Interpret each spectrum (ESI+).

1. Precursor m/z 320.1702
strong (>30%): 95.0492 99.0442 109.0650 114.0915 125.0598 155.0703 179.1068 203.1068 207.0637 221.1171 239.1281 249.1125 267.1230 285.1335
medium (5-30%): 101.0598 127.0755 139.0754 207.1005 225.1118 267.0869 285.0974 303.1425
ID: The ion is C14H26NO7+. RT 163 s.
Peak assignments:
285.1335: C14H21O6+ loss of H2O + NH3
267.1230: C14H19O5+ loss of 2 H2O + NH3
249.1125: C14H17O4+ loss of H9NO3
239.1281: C13H19O4+ loss of CH7NO3
225.1118: C12H17O4+ loss of C2H9NO3
221.1171: C13H17O3+ loss of CH9NO4
203.1068: C13H15O2+
179.1068: C11H15O2+
155.0703: C8H11O3+
127.0755: C7H11O2+
109.0650: C7H9O+
101.0598: C5H9O2+
99.0442: C5H7O2+
95.0492: C6H7O+

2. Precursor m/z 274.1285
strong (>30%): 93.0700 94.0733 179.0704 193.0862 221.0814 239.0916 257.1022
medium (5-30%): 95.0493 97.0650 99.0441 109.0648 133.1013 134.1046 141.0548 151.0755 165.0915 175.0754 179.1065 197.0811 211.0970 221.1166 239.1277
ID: The ion is C12H20NO6+. RT 164 s.
Peak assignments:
257.1022: C12H17O6+ loss of NH3
239.0916: C12H15O5+ loss of H2O + NH3
221.0814: C12H13O4+ loss of 2 H2O + NH3
211.0970: C11H15O4+ loss of CH5NO2
197.0811: C10H13O4+ loss of C2H7NO2
193.0862: C11H13O3+ loss of CH7NO3
179.1065: C11H15O2+ loss of CH5NO4
179.0704: C10H11O3+ loss of C2H9NO3
175.0754: C11H11O2+ loss of CH9NO4
151.0755: C9H11O2+
141.0548: C7H9O3+
109.0648: C7H9O+
99.0441: C5H7O2+
97.0650: C6H9O+
95.0493: C6H7O+
93.0700: C7H9+

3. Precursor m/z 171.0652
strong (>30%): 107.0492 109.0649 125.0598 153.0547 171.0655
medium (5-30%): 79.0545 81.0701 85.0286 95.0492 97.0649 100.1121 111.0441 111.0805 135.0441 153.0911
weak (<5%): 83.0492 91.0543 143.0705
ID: The ion is C8H11O4+. RT 166 s.
Peak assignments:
171.0655: C8H11O4+ precursor
153.0547: C8H9O3+ loss of H2O
135.0441: C8H7O2+ loss of 2 H2O
111.0441: C6H7O2+ loss of C2H4O2
109.0649: C7H9O+ loss of CH2O3
107.0492: C7H7O+ loss of CH2O2 + H2O
97.0649: C6H9O+ loss of C2H2O3
95.0492: C6H7O+ loss of C2H4O3
85.0286: C4H5O2+ loss of C4H6O2
81.0701: C6H9+ loss of C2H2O4
79.0545: C6H7+ loss of C2H4O4

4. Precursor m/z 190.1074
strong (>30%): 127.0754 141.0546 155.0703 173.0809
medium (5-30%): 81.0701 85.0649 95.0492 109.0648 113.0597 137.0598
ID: Likely formula C8H12O4 ([M+NH4]+, ion C8H16NO4+). RT 169 s.
Ranked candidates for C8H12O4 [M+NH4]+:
CC1(CCC(=O)O)CCC(=O)O1 (in silico) (11%)
2-(7-oxooxepan-2-yl)acetic acid, O=C(O)CC1CCCCC(=O)O1 (8%)
CC1(C)OC(=O)CC1CC(=O)O (4%)
2-(3,3-dimethyl-5-oxooxolan-2-yl)acetic acid, CC1(C)CC(=O)OC1CC(=O)O (4%)
other (73%)
Peak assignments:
173.0809: C8H13O4+ loss of NH3
155.0703: C8H11O3+ loss of H2O + NH3
141.0546: C7H9O3+ loss of CH7NO
137.0598: C8H9O2+ loss of 2 H2O + NH3
127.0754: C7H11O2+ loss of CH5NO2
113.0597: C6H9O2+ loss of C2H7NO2
109.0648: C7H9O+ loss of CH7NO3
95.0492: C6H7O+ loss of C2H9NO3
85.0649: C5H9O+
81.0701: C6H9+

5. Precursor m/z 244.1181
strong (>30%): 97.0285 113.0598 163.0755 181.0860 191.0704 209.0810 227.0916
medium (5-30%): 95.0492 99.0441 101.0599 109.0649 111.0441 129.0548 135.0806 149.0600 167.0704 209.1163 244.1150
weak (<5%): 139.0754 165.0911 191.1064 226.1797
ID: The ion is C11H18NO5+. RT 170 s.
Peak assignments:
227.0916: C11H15O5+ loss of NH3
209.0810: C11H13O4+ loss of H2O + NH3
191.0704: C11H11O3+ loss of 2 H2O + NH3
181.0860: C10H13O3+ loss of CH5NO2
167.0704: C9H11O3+ loss of C2H7NO2
163.0755: C10H11O2+ loss of CH7NO3
149.0600: C9H9O2+ loss of C2H9NO3
129.0548: C6H9O3+
113.0598: C6H9O2+
111.0441: C6H7O2+
109.0649: C7H9O+
101.0599: C5H9O2+
99.0441: C5H7O2+
97.0285: C5H5O2+
95.0492: C6H7O+

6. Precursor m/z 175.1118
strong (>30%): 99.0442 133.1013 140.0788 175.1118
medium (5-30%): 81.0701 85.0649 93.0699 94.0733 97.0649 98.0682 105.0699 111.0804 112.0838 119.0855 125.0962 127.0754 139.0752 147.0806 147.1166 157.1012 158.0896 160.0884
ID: The ion is C12H15O+. RT 170 s.
Peak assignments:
175.1118: C12H15O+ precursor
160.0884: C11H12O+•
157.1012: C12H13+ loss of H2O
147.1166: C11H15+ loss of CO
147.0806: C10H11O+ loss of C2H4
125.0962: C8H13O+ loss of C4H2
119.0855: C9H11+ loss of C3H4O
111.0804: C7H11O+ loss of C5H4
105.0699: C8H9+ loss of C4H6O
97.0649: C6H9O+ loss of C6H6
93.0699: C7H9+ loss of C5H6O
85.0649: C5H9O+ loss of C7H6
81.0701: C6H9+ loss of C6H6O

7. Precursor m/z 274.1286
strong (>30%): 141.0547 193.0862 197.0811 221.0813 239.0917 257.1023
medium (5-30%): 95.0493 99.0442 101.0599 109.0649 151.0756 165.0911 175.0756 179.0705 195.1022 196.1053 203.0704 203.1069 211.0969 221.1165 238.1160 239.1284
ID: Likely formula C12H16O6 ([M+NH4]+, ion C12H20NO6+). RT 190 s.
Peak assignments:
257.1023: C12H17O6+ loss of NH3
239.0917: C12H15O5+ loss of H2O + NH3
221.0813: C12H13O4+ loss of 2 H2O + NH3
211.0969: C11H15O4+ loss of CH5NO2
203.0704: C12H11O3+ loss of H9NO3
197.0811: C10H13O4+ loss of C2H7NO2
195.1022: C11H15O3+ loss of CH5NO3
193.0862: C11H13O3+ loss of CH7NO3
179.0705: C10H11O3+ loss of C2H9NO3
175.0756: C11H11O2+ loss of CH9NO4
151.0756: C9H11O2+
141.0547: C7H9O3+
109.0649: C7H9O+
101.0599: C5H9O2+
99.0442: C5H7O2+
95.0493: C6H7O+

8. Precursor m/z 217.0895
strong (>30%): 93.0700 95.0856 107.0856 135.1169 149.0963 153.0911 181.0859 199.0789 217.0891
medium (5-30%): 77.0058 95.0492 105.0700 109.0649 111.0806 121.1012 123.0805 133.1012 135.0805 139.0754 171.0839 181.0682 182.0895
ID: Best ion formula, uncertain: C10H17O3S+. RT 190 s.
Peak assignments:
217.0891: C10H17O3S+ precursor
199.0789: C10H15O2S+ loss of H2O
181.0859: C10H13O3+ loss of H4S
181.0682: C10H13OS+ loss of 2 H2O
171.0839: C9H15OS+ loss of CH2O2
135.1169: C10H15+ loss of H2O3S
111.0806: C7H11O+
109.0649: C7H9O+
107.0856: C8H11+
105.0700: C8H9+
95.0856: C7H11+
95.0492: C6H7O+
93.0700: C7H9+
77.0058: C2H5OS+

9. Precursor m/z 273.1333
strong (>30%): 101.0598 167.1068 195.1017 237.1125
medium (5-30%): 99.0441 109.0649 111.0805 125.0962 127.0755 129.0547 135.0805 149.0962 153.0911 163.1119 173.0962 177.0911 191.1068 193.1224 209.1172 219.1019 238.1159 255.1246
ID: The ion is C13H21O6+. RT 191 s.
Peak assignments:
237.1125: C13H17O4+ loss of 2 H2O
219.1019: C13H15O3+ loss of 3 H2O
209.1172: C12H17O3+ loss of CH2O2 + H2O
195.1017: C11H15O3+ loss of C2H6O3
193.1224: C12H17O2+ loss of CH4O4
191.1068: C12H15O2+ loss of CH6O4
177.0911: C11H13O2+ loss of C2H8O4
173.0962: C12H13O+
167.1068: C10H15O2+
163.1119: C11H15O+
129.0547: C6H9O3+
127.0755: C7H11O2+
125.0962: C8H13O+
111.0805: C7H11O+
109.0649: C7H9O+
101.0598: C5H9O2+
99.0441: C5H7O2+

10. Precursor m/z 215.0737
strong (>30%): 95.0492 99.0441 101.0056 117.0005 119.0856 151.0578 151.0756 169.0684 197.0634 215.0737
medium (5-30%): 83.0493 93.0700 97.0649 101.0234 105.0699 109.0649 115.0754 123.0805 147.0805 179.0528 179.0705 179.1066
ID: The ion is C10H15O3S+. RT 192 s.
Peak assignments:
215.0737: C10H15O3S+ precursor
197.0634: C10H13O2S+ loss of H2O
179.0705: C10H11O3+ loss of H4S
179.0528: C10H11OS+ loss of 2 H2O
169.0684: C9H13OS+ loss of CH2O2
151.0756: C9H11O2+ loss of CH4OS
151.0578: C9H11S+ loss of CH2O2 + H2O
147.0805: C10H11O+ loss of H4O2S
119.0856: C9H11+ loss of CH4O3S
117.0005: C4H5O2S+ loss of C6H10O
115.0754: C6H11O2+ loss of C4H4OS
109.0649: C7H9O+
105.0699: C8H9+
101.0234: C4H5O3+
101.0056: C4H5OS+
99.0441: C5H7O2+
97.0649: C6H9O+
95.0492: C6H7O+
93.0700: C7H9+
83.0493: C5H7O+

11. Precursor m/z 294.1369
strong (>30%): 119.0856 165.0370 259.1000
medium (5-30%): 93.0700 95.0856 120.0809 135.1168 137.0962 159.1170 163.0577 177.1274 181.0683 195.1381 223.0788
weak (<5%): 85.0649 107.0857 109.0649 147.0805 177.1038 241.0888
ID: Likely formula C12H20O5S ([M+NH4]+, ion C12H24NO5S+). RT 195 s.
Peak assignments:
259.1000: C12H19O4S+ loss of H2O + NH3
241.0888: C12H17O3S+ loss of 2 H2O + NH3
223.0788: C12H15O2S+ loss of H9NO3
195.1381: C12H19O2+ loss of H5NO3S
181.0683: C10H13OS+
165.0370: C9H9OS+
163.0577: C10H11S+
159.1170: C12H15+
137.0962: C9H13O+
135.1168: C10H15+
119.0856: C9H11+
109.0649: C7H9O+
95.0856: C7H11+
93.0700: C7H9+

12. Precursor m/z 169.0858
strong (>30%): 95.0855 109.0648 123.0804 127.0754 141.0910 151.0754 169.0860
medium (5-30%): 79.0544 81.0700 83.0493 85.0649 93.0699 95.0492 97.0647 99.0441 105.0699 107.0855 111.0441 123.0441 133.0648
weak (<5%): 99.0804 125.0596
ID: Level 3: related to the [M+H-H2O]+ ion of 3,4-dihydroxyphenylglycol, OCC(O)c1ccc(O)c(O)c1, with +CH4 (+16.0313 Da). 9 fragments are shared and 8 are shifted. Ion formula C9H13O3+. Treat the relationship as a lead only. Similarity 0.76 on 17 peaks. RT 195 s.
Peak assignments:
169.0860: C9H13O3+ precursor
151.0754: C9H11O2+ loss of H2O
141.0910: C8H13O2+ loss of CO
127.0754: C7H11O2+ loss of C2H2O
123.0441: C7H7O2+ loss of C2H6O
111.0441: C6H7O2+ loss of C3H6O
109.0648: C7H9O+ loss of C2H4O2
107.0855: C8H11+ loss of CH2O3
99.0804: C6H11O+ loss of C3H2O2
97.0647: C6H9O+ loss of C3H4O2
95.0855: C7H11+ loss of C2H2O3
95.0492: C6H7O+ loss of C3H6O2
93.0699: C7H9+ loss of C2H4O3
83.0493: C5H7O+ loss of C4H6O2
81.0700: C6H9+ loss of C3H4O3
79.0544: C6H7+ loss of C3H6O3

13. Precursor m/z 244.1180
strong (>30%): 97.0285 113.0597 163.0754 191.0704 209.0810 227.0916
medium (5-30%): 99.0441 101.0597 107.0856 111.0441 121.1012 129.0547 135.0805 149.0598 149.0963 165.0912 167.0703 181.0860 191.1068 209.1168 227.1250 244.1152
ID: The ion is C11H18NO5+. RT 206 s.
Peak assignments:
227.0916: C11H15O5+ loss of NH3
209.0810: C11H13O4+ loss of H2O + NH3
191.0704: C11H11O3+ loss of 2 H2O + NH3
181.0860: C10H13O3+ loss of CH5NO2
167.0703: C9H11O3+ loss of C2H7NO2
163.0754: C10H11O2+ loss of CH7NO3
149.0598: C9H9O2+ loss of C2H9NO3
129.0547: C6H9O3+
113.0597: C6H9O2+
111.0441: C6H7O2+
107.0856: C8H11+
101.0597: C5H9O2+
99.0441: C5H7O2+
97.0285: C5H5O2+

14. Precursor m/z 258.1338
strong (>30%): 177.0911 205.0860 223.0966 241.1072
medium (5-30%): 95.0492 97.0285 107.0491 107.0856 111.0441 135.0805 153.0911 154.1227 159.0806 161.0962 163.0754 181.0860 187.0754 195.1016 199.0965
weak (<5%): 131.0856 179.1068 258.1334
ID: The ion is C12H20NO5+. RT 215 s.
Peak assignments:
258.1334: C12H20NO5+ precursor
241.1072: C12H17O5+ loss of NH3
223.0966: C12H15O4+ loss of H2O + NH3
205.0860: C12H13O3+ loss of 2 H2O + NH3
199.0965: C10H15O4+ loss of C2H5NO
195.1016: C11H15O3+ loss of CH5NO2
187.0754: C12H11O2+ loss of H9NO3
181.0860: C10H13O3+ loss of C2H7NO2
177.0911: C11H13O2+ loss of CH7NO3
163.0754: C10H11O2+ loss of C2H9NO3
161.0962: C11H13O+ loss of CH7NO4
159.0806: C11H11O+ loss of CH9NO4
154.1227: C9H16NO+
111.0441: C6H7O2+
107.0856: C8H11+
107.0491: C7H7O+
97.0285: C5H5O2+
95.0492: C6H7O+

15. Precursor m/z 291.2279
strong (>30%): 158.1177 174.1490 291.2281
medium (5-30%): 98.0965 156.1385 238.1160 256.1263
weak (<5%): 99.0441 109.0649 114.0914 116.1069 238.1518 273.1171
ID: Likely formula C14H30N2O4 ([M+H]+, ion C14H31N2O4+). Likely class: Carboxylic acids and derivatives. RT 224 s.
Peak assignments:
291.2281: C14H31N2O4+ precursor
174.1490: C9H20NO2+
158.1177: C8H16NO2+
156.1385: C9H18NO+
116.1069: C6H14NO+
114.0914: C6H12NO+
99.0441: C5H7O2+
98.0965: C6H12N+

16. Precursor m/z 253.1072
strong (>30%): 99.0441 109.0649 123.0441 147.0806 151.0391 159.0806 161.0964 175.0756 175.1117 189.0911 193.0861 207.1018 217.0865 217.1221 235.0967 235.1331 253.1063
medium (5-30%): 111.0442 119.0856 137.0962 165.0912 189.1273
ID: The ion is C13H17O5+. RT 232 s.
Peak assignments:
253.1063: C13H17O5+ precursor
235.0967: C13H15O4+ loss of H2O
217.0865: C13H13O3+ loss of 2 H2O
207.1018: C12H15O3+ loss of CH2O2
193.0861: C11H13O3+ loss of C2H4O2
189.0911: C12H13O2+ loss of CH2O2 + H2O
175.1117: C12H15O+ loss of CH2O4
175.0756: C11H11O2+ loss of C2H6O3
161.0964: C11H13O+ loss of C2H4O4
159.0806: C11H11O+ loss of C2H6O4
151.0391: C8H7O3+
147.0806: C10H11O+
137.0962: C9H13O+
123.0441: C7H7O2+
119.0856: C9H11+
111.0442: C6H7O2+
109.0649: C7H9O+
99.0441: C5H7O2+

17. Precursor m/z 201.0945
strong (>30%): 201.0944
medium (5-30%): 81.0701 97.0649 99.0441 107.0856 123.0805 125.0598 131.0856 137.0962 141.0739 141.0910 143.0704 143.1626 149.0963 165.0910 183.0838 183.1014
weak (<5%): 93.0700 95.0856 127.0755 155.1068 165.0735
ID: The ion is C10H17O2S+. RT 243 s.
Peak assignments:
201.0944: C10H17O2S+ precursor
183.0838: C10H15OS+ loss of H2O
165.0735: C10H13S+ loss of 2 H2O
155.1068: C9H15O2+ loss of CH2S
141.0910: C8H13O2+ loss of C2H4S
141.0739: C8H13S+ loss of C2H4O2
137.0962: C9H13O+ loss of CH4OS
131.0856: C10H11+ loss of H6O2S
127.0755: C7H11O2+ loss of C3H6S
107.0856: C8H11+ loss of C2H6O2S
99.0441: C5H7O2+
97.0649: C6H9O+
95.0856: C7H11+
93.0700: C7H9+
81.0701: C6H9+

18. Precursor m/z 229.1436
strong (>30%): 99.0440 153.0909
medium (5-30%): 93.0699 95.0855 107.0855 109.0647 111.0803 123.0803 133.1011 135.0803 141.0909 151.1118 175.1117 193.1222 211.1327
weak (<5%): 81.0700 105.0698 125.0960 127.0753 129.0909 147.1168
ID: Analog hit: Alyxialactone | CC1C(O)CC2C(CO)C(=O)OCC12 | [M+H]+ | delta +28.0313 | +C2H4. (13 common, 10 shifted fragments) That gives C12H20O4 ([M+H]+). The link is tentative. RT 249 s.
Peak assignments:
211.1327: C12H19O3+ loss of H2O
193.1222: C12H17O2+ loss of 2 H2O
175.1117: C12H15O+ loss of 3 H2O
151.1118: C10H15O+ loss of C2H6O3
147.1168: C11H15+ loss of CH6O4
125.0960: C8H13O+
111.0803: C7H11O+
109.0647: C7H9O+
107.0855: C8H11+
105.0698: C8H9+
95.0855: C7H11+
93.0699: C7H9+
81.0700: C6H9+

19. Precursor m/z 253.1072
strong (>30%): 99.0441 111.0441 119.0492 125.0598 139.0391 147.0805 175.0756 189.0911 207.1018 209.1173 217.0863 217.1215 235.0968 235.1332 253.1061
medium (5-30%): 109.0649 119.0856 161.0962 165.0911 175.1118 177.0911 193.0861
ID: The ion is C13H17O5+. RT 259 s.
Peak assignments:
253.1061: C13H17O5+ precursor
235.0968: C13H15O4+ loss of H2O
217.0863: C13H13O3+ loss of 2 H2O
209.1173: C12H17O3+ loss of CO2
207.1018: C12H15O3+ loss of CH2O2
193.0861: C11H13O3+ loss of C2H4O2
189.0911: C12H13O2+ loss of CH2O2 + H2O
177.0911: C11H13O2+ loss of C2H4O3
175.1118: C12H15O+ loss of CH2O4
175.0756: C11H11O2+ loss of C2H6O3
161.0962: C11H13O+ loss of C2H4O4
147.0805: C10H11O+
139.0391: C7H7O3+
119.0856: C9H11+
119.0492: C8H7O+
111.0441: C6H7O2+
109.0649: C7H9O+
99.0441: C5H7O2+

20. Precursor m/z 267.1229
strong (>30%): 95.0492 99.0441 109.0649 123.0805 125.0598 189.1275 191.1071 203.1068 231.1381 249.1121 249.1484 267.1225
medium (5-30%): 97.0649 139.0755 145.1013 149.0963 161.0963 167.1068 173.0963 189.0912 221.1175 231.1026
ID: The ion is C14H19O5+. RT 263 s.
Peak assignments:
267.1225: C14H19O5+ precursor
249.1121: C14H17O4+ loss of H2O
231.1026: C14H15O3+ loss of 2 H2O
221.1175: C13H17O3+ loss of CH2O2
203.1068: C13H15O2+ loss of CH2O2 + H2O
191.1071: C12H15O2+ loss of C2H4O3
189.1275: C13H17O+ loss of CH2O4
189.0912: C12H13O2+ loss of C2H6O3
173.0963: C12H13O+ loss of C2H6O4
167.1068: C10H15O2+
161.0963: C11H13O+
145.1013: C11H13+
109.0649: C7H9O+
99.0441: C5H7O2+
97.0649: C6H9O+
95.0492: C6H7O+

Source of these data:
Source given for the study: environmental samples
Mass spectrometer: Q Exactive
Study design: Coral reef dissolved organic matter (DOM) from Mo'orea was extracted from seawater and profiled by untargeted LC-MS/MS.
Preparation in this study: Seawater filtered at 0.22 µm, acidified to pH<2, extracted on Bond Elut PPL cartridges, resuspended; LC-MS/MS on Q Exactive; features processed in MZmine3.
Material: seawater DOM (PPL extract)
Setting: coral reef, Mo'orea
Method: Q Exactive LC-MS/MS, PPL extract
Study: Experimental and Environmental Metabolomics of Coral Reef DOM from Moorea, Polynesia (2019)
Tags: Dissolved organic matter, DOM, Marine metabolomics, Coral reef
